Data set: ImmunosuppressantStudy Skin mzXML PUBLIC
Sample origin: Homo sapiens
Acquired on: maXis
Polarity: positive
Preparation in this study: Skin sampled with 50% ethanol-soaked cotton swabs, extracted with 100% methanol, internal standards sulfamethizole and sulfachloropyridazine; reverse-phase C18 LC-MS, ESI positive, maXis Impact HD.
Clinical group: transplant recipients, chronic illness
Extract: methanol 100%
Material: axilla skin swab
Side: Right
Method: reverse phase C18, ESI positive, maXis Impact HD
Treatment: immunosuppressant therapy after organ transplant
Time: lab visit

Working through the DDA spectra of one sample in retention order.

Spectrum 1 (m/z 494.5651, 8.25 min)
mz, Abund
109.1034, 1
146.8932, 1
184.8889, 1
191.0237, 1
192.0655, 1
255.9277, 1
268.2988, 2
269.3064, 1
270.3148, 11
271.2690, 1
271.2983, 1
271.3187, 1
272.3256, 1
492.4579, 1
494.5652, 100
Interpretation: Peaks explained: 270.3148 C18H40N+, 268.2988 C18H38N+. Composition C34H72N+; not identified further. Estimated probability 0.94.

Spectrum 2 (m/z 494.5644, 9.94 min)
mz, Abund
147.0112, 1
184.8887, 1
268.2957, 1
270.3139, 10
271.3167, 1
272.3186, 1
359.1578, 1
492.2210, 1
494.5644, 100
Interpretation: Composition C34H72N+; not identified further. Likely class: Organonitrogen compounds. Estimated probability 0.93.
